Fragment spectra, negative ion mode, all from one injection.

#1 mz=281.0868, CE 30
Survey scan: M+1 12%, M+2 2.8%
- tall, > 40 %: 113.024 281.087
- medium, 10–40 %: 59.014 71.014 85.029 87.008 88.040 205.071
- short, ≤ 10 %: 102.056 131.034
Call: Likely formula C10H18O9 ([M-H]-, ion C10H17O9-). Eluted at 0.4 min.
Peak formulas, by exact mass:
- 281.087 C10H17O9- (precursor)
- 205.071 C8H13O6- (loss of C2H4O3)
- 131.034 C5H7O4-
- 113.024 C5H5O3-
- 87.008 C3H3O3-
- 85.029 C4H5O2-
- 71.014 C3H3O2-
- 59.014 C2H3O2-

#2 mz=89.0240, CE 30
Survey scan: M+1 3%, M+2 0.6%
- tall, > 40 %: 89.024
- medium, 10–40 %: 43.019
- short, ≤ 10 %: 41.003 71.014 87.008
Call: Ion formula C3H5O3-; adduct and structure open. Eluted at 0.5 min.
Peak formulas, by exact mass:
- 89.024 C3H5O3- (precursor)
- 71.014 C3H3O2- (loss of H2O)
- 43.019 C2H3O- (loss of CH2O2)
- 41.003 C2HO- (loss of CH4O2)

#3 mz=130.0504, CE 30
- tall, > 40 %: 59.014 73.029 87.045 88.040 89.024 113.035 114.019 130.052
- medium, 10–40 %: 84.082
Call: Likely formula C5H9NO3 ([M-H]-, ion C5H8NO3-). Eluted at 0.5 min.
Peak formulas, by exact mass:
- 130.052 C5H8NO3- (precursor)
- 114.019 C4H4NO3- (loss of CH4)
- 89.024 C3H5O3- (loss of C2H3N)
- 88.040 C3H6NO2- (loss of C2H2O)
- 87.045 C4H7O2- (loss of HNCO)
- 73.029 C3H5O2- (loss of C2H3NO)
- 59.014 C2H3O2- (loss of C3H5NO)
Chance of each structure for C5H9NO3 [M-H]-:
- N-acetylalanine, CC(=O)NC(C)C(=O)O (22%)
- N-Acetyl-beta-alanine, CC(=O)NCCC(=O)O (5%)
- 4-hydroxyproline, O=C(O)C1CC(O)CN1 (4%)
- other (69%)

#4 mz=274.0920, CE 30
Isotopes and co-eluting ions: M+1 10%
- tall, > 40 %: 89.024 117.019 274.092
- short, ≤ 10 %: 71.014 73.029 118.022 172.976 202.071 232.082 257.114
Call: Likely formula C11H17NO7 ([M-H]-, ion C11H16NO7-). Eluted at 0.5 min.
Peak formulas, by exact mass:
- 274.092 C11H16NO7- (precursor)
- 232.082 C9H14NO6- (loss of C2H2O)
- 202.071 C8H12NO5- (loss of C3H4O2)
- 117.019 C4H5O4-
- 89.024 C3H5O3-
- 73.029 C3H5O2-
- 71.014 C3H3O2-
Chance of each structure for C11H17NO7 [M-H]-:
- CC(O)=NC1C2OCC(O2)C(O)C1OC(C)C(=O)O (26%)
- C=CC(=O)N(C(C)=O)C1C(O)OC(CO)C(O)C1O (4%)
- other (70%)

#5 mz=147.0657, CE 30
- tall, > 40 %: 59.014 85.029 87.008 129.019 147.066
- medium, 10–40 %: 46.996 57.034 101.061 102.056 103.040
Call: Ion formula C6H11O4-; adduct and structure open. Eluted at 0.5 min.
Peak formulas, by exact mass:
- 147.066 C6H11O4- (precursor)
- 103.040 C4H7O3- (loss of C2H4O)
- 101.061 C5H9O2- (loss of CH2O2)
- 87.008 C3H3O3- (loss of C3H8O)
- 85.029 C4H5O2- (loss of C2H6O2)
- 59.014 C2H3O2- (loss of C4H8O2)
- 57.034 C3H5O- (loss of C3H6O3)

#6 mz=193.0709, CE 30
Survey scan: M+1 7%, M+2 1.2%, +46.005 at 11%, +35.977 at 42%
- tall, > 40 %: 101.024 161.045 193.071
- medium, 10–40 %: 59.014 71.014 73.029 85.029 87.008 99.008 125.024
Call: C7H14O6, [M-H]-: Quebrachitol or an isomer (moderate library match). COC1C(O)C(O)C(O)C(O)C1O Regioisomers cannot be ruled out by MS2. Eluted at 0.4 min.
Peak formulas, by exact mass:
- 193.071 C7H13O6- (precursor)
- 161.045 C6H9O5- (loss of CH4O)
- 125.024 C6H5O3- (loss of CH8O3)
- 101.024 C4H5O3- (loss of C3H8O3)
- 99.008 C4H3O3- (loss of C3H10O3)
- 87.008 C3H3O3-
- 85.029 C4H5O2-
- 73.029 C3H5O2-
- 71.014 C3H3O2-
- 59.014 C2H3O2-

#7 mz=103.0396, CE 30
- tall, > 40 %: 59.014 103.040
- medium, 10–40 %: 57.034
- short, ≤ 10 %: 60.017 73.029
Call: Ion formula C4H7O3-; adduct and structure open. Eluted at 0.5 min.
Peak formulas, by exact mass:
- 103.040 C4H7O3- (precursor)
- 59.014 C2H3O2- (loss of C2H4O)
- 57.034 C3H5O- (loss of CH2O2)

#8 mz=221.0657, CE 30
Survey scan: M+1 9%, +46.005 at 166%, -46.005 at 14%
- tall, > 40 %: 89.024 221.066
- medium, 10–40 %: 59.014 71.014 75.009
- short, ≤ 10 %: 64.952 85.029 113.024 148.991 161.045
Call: Ion formula C8H13O7-; adduct and structure open. Eluted at 0.4 min.
Peak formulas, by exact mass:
- 221.066 C8H13O7- (precursor)
- 161.045 C6H9O5- (loss of C2H4O2)
- 113.024 C5H5O3-
- 89.024 C3H5O3-
- 85.029 C4H5O2-
- 75.009 C2H3O3-
- 71.014 C3H3O2-
- 59.014 C2H3O2-

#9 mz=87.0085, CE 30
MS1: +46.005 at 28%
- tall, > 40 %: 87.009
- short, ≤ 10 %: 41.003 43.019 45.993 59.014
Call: Ion formula C3H3O3-; adduct and structure open. Eluted at 0.5 min.
Peak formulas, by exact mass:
- 87.009 C3H3O3- (precursor)
- 59.014 C2H3O2- (loss of CO)
- 43.019 C2H3O- (loss of CO2)
- 41.003 C2HO- (loss of CH2O2)

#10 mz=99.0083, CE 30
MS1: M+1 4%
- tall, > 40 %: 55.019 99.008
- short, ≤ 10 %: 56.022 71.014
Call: Likely formula C4H4O3 ([M-H]-, ion C4H3O3-). Eluted at 0.4 min.
Peak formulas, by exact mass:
- 99.008 C4H3O3- (precursor)
- 55.019 C3H3O- (loss of CO2)
Chance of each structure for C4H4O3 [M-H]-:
- Succinic anhydride, O=C1CCC(=O)O1 (23%)
- 2-hydroxybuta-2,3-dienoic acid, C=C=C(O)C(=O)O (5%)
- other (72%)

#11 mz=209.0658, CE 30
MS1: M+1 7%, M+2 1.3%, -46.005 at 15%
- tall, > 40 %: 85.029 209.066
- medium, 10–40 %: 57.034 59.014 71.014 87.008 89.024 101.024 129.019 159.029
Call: Ion formula C7H13O7-; adduct and structure open. Eluted at 0.4 min.
Peak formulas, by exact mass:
- 209.066 C7H13O7- (precursor)
- 159.029 C6H7O5- (loss of CH6O2)
- 129.019 C5H5O4- (loss of C2H8O3)
- 101.024 C4H5O3-
- 89.024 C3H5O3-
- 87.008 C3H3O3-
- 85.029 C4H5O2-
- 71.014 C3H3O2-
- 59.014 C2H3O2-
- 57.034 C3H5O-

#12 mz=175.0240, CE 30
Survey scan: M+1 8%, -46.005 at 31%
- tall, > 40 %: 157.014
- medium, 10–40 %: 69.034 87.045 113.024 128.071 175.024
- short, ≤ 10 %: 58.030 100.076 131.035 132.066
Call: Ion formula C6H7O6-; adduct and structure open. Eluted at 0.5 min.
Peak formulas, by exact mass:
- 175.024 C6H7O6- (precursor)
- 157.014 C6H5O5- (loss of H2O)
- 131.035 C5H7O4- (loss of CO2)
- 113.024 C5H5O3- (loss of CH2O3)
- 87.045 C4H7O2- (loss of C2O4)
- 69.034 C4H5O-

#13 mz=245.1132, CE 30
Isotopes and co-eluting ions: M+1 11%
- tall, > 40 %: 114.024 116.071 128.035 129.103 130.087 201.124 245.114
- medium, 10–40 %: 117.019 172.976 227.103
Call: Likely formula C10H18N2O5 ([M-H]-, ion C10H17N2O5-). Class: Carboxylic acids and derivatives. Eluted at 0.5 min.
Peak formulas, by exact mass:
- 245.114 C10H17N2O5- (precursor)
- 227.103 C10H15N2O4- (loss of H2O)
- 201.124 C9H17N2O3- (loss of CO2)
- 130.087 C6H12NO2-
- 129.103 C6H13N2O-
- 128.035 C5H6NO3-
- 117.019 C4H5O4-
- 116.071 C5H10NO2-

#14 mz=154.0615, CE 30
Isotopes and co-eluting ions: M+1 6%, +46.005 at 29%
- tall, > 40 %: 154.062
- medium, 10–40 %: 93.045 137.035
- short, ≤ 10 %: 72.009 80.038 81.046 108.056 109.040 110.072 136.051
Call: Neutral formula C6H9N3O2 ([M-H]-); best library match histidine, SMILES NC(Cc1cnc[nH]1)C(=O)O. Eluted at 0.4 min.
Peak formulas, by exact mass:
- 154.062 C6H8N3O2- (precursor)
- 137.035 C6H5N2O2- (loss of NH3)
- 136.051 C6H6N3O- (loss of H2O)
- 110.072 C5H8N3- (loss of CO2)
- 109.040 C5H5N2O- (loss of CH3NO)
- 108.056 C5H6N3- (loss of CH2O2)
- 93.045 C5H5N2- (loss of CH3NO2)
- 81.046 C4H5N2- (piece *Cc1cnc[nH]1)
- 80.038 C4H4N2-•
- 72.009 C2H2NO2- (loss of C4H6N2)

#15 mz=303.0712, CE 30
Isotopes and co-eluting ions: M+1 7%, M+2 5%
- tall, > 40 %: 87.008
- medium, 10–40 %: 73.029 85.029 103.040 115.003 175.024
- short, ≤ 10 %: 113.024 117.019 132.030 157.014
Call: Ion formula C12H15O9-; adduct and structure open. Eluted at 0.5 min.
Peak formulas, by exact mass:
- 175.024 C6H7O6-
- 157.014 C6H5O5-
- 117.019 C4H5O4-
- 115.003 C4H3O4-
- 113.024 C5H5O3-
- 103.040 C4H7O3-
- 87.008 C3H3O3-
- 85.029 C4H5O2-
- 73.029 C3H5O2-

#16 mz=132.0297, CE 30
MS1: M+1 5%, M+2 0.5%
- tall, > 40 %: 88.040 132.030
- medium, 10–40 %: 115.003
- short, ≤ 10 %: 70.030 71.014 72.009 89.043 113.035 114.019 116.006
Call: C4H7NO4, seen as [M-H]-; assigned to Aspartic acid, NC(CC(=O)O)C(=O)O. Eluted at 0.3 min.
Peak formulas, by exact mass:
- 132.030 C4H6NO4- (precursor)
- 115.003 C4H3O4- (loss of NH3)
- 114.019 C4H4NO3- (loss of H2O)
- 88.040 C3H6NO2- (loss of CO2)
- 71.014 C3H3O2- (loss of CH3NO2)
Chance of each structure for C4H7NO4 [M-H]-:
- Aspartic acid, NC(CC(=O)O)C(=O)O (97%)
- other (3%)

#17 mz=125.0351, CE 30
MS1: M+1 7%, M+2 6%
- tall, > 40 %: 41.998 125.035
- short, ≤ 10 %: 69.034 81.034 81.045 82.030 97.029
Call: Likely formula C5H6N2O2 ([M-H]-, ion C5H5N2O2-). Eluted at 0.6 min.
Peak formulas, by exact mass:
- 125.035 C5H5N2O2- (precursor)
- 41.998 CNO- (loss of C4H5NO)
Chance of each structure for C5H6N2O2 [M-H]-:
- Thymine, Cc1cnc(O)nc1O (30%)
- 6-methyl-1H-pyrimidine-2,4-dione, Cc1cc(=O)[nH]c(=O)[nH]1 (12%)
- 4-ethenyl-5-hydroxy-1,3-dihydroimidazol-2-one, C=Cc1[nH]c(=O)[nH]c1O (7%)
- other (51%)

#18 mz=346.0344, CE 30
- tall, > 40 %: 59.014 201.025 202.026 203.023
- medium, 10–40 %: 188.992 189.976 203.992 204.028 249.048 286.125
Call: Unassigned. Eluted at 0.4 min.

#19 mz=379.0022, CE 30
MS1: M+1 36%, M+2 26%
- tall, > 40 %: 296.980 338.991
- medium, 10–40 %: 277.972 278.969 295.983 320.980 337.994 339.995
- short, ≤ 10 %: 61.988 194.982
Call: Unassigned. Eluted at 0.3 min.

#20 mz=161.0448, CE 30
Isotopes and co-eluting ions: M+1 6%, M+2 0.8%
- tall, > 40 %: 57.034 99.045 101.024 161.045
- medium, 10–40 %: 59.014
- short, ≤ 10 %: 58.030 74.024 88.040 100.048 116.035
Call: [M-H]-, C6H10O5, CC(O)(CC(=O)O)CC(=O)O, Meglutol [level 2]. Eluted at 0.4 min.
Peak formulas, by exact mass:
- 161.045 C6H9O5- (precursor)
- 101.024 C4H5O3- (piece *C(C)(O)CC(=O)O)
- 99.045 C5H7O2- (loss of CH2O3)
- 59.014 C2H3O2- acetate or sugar cross-ring ion
- 57.034 C3H5O-

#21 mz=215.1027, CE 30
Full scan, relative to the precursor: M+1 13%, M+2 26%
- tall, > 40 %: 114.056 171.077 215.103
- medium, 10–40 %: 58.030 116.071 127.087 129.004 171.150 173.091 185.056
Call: Likely formula C9H16N2O4 ([M-H]-, ion C9H15N2O4-). Eluted at 0.4 min.
Peak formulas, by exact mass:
- 215.103 C9H15N2O4- (precursor)
- 185.056 C7H9N2O4- (loss of C2H6)
- 171.077 C7H11N2O3- (loss of C2H4O)
- 127.087 C6H11N2O- (loss of C3H4O3)
- 116.071 C5H10NO2- (loss of C4H5NO2)
- 114.056 C5H8NO2-
- 58.030 C2H4NO-
Chance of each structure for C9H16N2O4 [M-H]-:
- H-thr-pro-oh, CC(O)C(N)C(=O)N1CCCC1C(=O)O (32%)
- 2,5-Bis(acetylamino)pentanoic acid, CC(=O)NCCCC(NC(C)=O)C(=O)O (8%)
- prolylthreonine, CC(O)C(NC(=O)C1CCCN1)C(=O)O (8%)
- other (52%)

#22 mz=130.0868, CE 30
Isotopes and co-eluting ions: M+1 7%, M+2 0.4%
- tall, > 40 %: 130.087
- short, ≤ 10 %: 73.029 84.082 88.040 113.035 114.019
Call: Ion formula C6H12NO2-; adduct and structure open. Eluted at 0.6 min.
Peak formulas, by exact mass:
- 130.087 C6H12NO2- (precursor)
- 88.040 C3H6NO2- (loss of C3H6)
- 84.082 C5H10N- (loss of CH2O2)
- 73.029 C3H5O2- (loss of C3H7N)

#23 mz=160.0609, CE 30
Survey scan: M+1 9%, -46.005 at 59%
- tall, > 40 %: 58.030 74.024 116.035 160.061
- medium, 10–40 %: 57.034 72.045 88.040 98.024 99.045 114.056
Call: Ion formula C6H10NO4-; adduct and structure open. Eluted at 0.4 min.
Peak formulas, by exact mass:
- 160.061 C6H10NO4- (precursor)
- 116.035 C4H6NO3- (loss of C2H4O)
- 114.056 C5H8NO2- (loss of CH2O2)
- 99.045 C5H7O2- (loss of CH3NO2)
- 98.024 C4H4NO2- (loss of C2H6O2)
- 88.040 C3H6NO2- (loss of C3H4O2)
- 74.024 C2H4NO2- (loss of C4H6O2)
- 72.045 C3H6NO- (loss of C3H4O3)
- 58.030 C2H4NO-
- 57.034 C3H5O-

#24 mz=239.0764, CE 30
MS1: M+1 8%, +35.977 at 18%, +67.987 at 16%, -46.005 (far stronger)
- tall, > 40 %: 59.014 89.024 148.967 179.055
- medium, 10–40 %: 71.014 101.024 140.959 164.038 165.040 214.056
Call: Ion formula C8H15O8-; adduct and structure open. Eluted at 0.4 min.
Peak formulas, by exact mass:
- 179.055 C6H11O6- (loss of C2H4O2)
- 165.040 C5H9O6- (loss of C3H6O2)
- 101.024 C4H5O3-
- 89.024 C3H5O3-
- 71.014 C3H3O2-
- 59.014 C2H3O2-

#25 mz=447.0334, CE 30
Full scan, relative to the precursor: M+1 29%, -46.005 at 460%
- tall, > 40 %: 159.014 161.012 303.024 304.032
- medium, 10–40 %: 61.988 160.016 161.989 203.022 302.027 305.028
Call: Not annotated. Eluted at 0.3 min.

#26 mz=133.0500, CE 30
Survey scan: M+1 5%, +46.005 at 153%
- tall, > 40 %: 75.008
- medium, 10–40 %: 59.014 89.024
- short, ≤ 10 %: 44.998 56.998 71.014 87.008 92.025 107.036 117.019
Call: Ion formula C5H9O4-; adduct and structure open. Eluted at 0.5 min.
Peak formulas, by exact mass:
- 117.019 C4H5O4- (loss of CH4)
- 89.024 C3H5O3- (loss of C2H4O)
- 75.008 C2H3O3- (loss of C3H6O)
- 59.014 C2H3O2- (loss of C3H6O2)

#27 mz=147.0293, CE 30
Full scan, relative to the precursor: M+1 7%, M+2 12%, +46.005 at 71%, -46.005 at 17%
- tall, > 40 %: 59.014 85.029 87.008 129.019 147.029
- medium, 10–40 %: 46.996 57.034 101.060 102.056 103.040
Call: C5H8O5, [M-H]-: Citramalic acid or an isomer (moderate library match). CC(O)(CC(=O)O)C(=O)O Could also be 3-Hydroxyglutaric acid (O=C(O)CC(O)CC(=O)O). Eluted at 0.4 min.
Peak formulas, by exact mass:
- 147.029 C5H7O5- (precursor)
- 129.019 C5H5O4- (loss of H2O)
- 103.040 C4H7O3- (loss of CO2)
- 87.008 C3H3O3- (loss of C2H4O2)
- 85.029 C4H5O2- (loss of CH2O3)
- 59.014 C2H3O2- (loss of C3H4O3)
- 57.034 C3H5O- (loss of C2H2O4)

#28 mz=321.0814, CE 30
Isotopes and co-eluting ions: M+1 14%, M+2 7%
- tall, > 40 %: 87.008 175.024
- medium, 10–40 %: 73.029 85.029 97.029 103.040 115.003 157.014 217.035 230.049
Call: Likely formula C12H18O10 ([M-H]-, ion C12H17O10-). Eluted at 0.4 min.
Peak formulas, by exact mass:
- 217.035 C8H9O7-
- 175.024 C6H7O6-
- 157.014 C6H5O5-
- 115.003 C4H3O4-
- 103.040 C4H7O3-
- 97.029 C5H5O2-
- 87.008 C3H3O3-
- 85.029 C4H5O2-
- 73.029 C3H5O2-
Chance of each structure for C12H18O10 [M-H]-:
- Lepidimoic acid, CC1OC(O)C(OC2OC(C(=O)O)=CC(O)C2O)C(O)C1O (18%)
- CC(O)C(O)C(O)C(C=O)OC1OC(C(=O)O)=CC(O)C1O (6%)
- CC(O)C1OC(O)C(OC2OC(C(=O)O)=CC(O)C2O)C1O (6%)
- O=C1OC(C(O)CO)C(O)=C1OC1OC(CO)C(O)CC1O (3%)
- other (67%)

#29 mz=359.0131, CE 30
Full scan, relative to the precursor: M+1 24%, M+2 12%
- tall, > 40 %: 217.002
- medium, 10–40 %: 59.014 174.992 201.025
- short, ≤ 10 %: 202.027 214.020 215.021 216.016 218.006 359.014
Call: Unknown. Eluted at 0.3 min.

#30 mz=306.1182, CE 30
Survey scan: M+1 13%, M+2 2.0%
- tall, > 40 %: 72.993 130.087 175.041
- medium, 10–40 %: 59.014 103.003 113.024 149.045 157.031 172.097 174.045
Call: Likely formula C12H21NO8 ([M-H]-, ion C12H20NO8-). Eluted at 0.4 min.
Peak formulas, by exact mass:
- 172.097 C8H14NO3-
- 149.045 C5H9O5-
- 130.087 C6H12NO2-
- 113.024 C5H5O3-
- 103.003 C3H3O4-
- 72.993 C2HO3-
- 59.014 C2H3O2-

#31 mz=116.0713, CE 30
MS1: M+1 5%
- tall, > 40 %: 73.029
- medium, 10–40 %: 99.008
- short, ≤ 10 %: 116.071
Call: Likely formula C5H11NO2 ([M-H]-, ion C5H10NO2-). Eluted at 0.5 min.
Peak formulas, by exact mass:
- 116.071 C5H10NO2- (precursor)
- 73.029 C3H5O2- (loss of C2H5N)
Chance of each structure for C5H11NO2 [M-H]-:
- 3-amino-2-methylbutanoic acid, CC(N)C(C)C(=O)O (46%)
- 2-methyl-3-(methylamino)propanoic acid, CNCC(C)C(=O)O (4%)
- other (50%)

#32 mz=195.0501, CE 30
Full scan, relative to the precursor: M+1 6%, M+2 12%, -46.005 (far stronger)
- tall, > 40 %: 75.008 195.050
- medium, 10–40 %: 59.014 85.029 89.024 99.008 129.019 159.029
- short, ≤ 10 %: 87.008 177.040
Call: Ion formula C6H11O7-; adduct and structure open. Class: Organooxygen compounds. Eluted at 0.5 min.
Peak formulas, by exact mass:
- 195.050 C6H11O7- (precursor)
- 177.040 C6H9O6- (loss of H2O)
- 159.029 C6H7O5- (loss of 2 H2O)
- 129.019 C5H5O4- (loss of CH6O3)
- 99.008 C4H3O3- (loss of C2H8O4)
- 89.024 C3H5O3-
- 87.008 C3H3O3-
- 85.029 C4H5O2-
- 75.008 C2H3O3-
- 59.014 C2H3O2-

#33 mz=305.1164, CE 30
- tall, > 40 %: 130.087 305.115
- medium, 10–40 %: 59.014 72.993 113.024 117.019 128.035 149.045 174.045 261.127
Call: No confident match or formula. Eluted at 0.5 min.

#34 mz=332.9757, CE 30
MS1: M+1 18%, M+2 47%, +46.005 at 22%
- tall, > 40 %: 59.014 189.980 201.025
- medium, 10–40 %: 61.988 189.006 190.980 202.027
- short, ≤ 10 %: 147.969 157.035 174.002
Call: Unassigned. Eluted at 0.3 min.

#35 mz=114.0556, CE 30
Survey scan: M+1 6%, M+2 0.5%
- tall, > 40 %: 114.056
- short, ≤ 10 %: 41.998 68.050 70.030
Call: Ion formula C5H8NO2-; adduct and structure open. Eluted at 0.4 min.
Peak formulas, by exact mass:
- 114.056 C5H8NO2- (precursor)
- 70.030 C3H4NO- (loss of C2H4O)
- 68.050 C4H6N- (loss of CH2O2)
- 41.998 CNO- (loss of C4H8O)

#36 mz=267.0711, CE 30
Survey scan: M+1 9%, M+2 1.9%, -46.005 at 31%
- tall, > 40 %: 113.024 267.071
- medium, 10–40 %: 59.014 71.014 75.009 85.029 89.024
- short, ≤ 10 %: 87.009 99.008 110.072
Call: Ion formula C9H15O9-; adduct and structure open. Eluted at 0.5 min.
Peak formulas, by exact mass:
- 267.071 C9H15O9- (precursor)
- 113.024 C5H5O3-
- 99.008 C4H3O3-
- 89.024 C3H5O3-
- 87.009 C3H3O3-
- 85.029 C4H5O2-
- 75.009 C2H3O3-
- 71.014 C3H3O2-
- 59.014 C2H3O2-

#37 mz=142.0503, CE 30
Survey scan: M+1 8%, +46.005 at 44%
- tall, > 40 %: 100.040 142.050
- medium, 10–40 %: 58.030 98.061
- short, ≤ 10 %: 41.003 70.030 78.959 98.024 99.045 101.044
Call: Likely formula C6H9NO3 ([M-H]-, ion C6H8NO3-). Class: Carboxylic acids and derivatives. Eluted at 0.5 min.
Peak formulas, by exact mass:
- 142.050 C6H8NO3- (precursor)
- 100.040 C4H6NO2- (loss of C2H2O)
- 98.061 C5H8NO- (loss of CO2)
- 70.030 C3H4NO- (loss of C3H4O2)
- 58.030 C2H4NO- (loss of C4H4O2)
- 41.003 C2HO-
Chance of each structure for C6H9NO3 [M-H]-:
- 1-acetylazetidine-2-carboxylic acid, CC(=O)N1CCC1C(=O)O (18%)
- 1-acetamidocyclopropane-1-carboxylic acid, CC(=O)NC1(C(=O)O)CC1 (6%)
- 2-acetamidobut-2-enoic acid, CC=C(NC(C)=O)C(=O)O (4%)
- other (72%)

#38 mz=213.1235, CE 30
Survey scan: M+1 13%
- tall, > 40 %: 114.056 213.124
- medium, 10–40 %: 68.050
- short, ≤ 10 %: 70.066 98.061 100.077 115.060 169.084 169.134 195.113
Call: Ion formula C10H17N2O3-; adduct and structure open. Eluted at 0.5 min.
Peak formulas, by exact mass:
- 213.124 C10H17N2O3- (precursor)
- 169.134 C9H17N2O- (loss of CO2)
- 114.056 C5H8NO2- (loss of C5H9NO)
- 98.061 C5H8NO-
- 70.066 C4H8N-
- 68.050 C4H6N-

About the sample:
Organism: Medicago sativa (alfalfa silage)
Acquired on: Thermo Orbitrap Exploris 120
Study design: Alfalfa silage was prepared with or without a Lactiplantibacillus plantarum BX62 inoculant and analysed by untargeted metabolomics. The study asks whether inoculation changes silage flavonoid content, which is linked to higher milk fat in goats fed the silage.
Run details: material: alfalfa silage; method: negative mode; treatment: Lactiplantibacillus plantarum BX62 inoculation; chromatography: Reversed phase; Phenomenex Kinetex HILIC (50 x 2.1 mm, 2.6 μm); sample source: BX62 Silage
Study: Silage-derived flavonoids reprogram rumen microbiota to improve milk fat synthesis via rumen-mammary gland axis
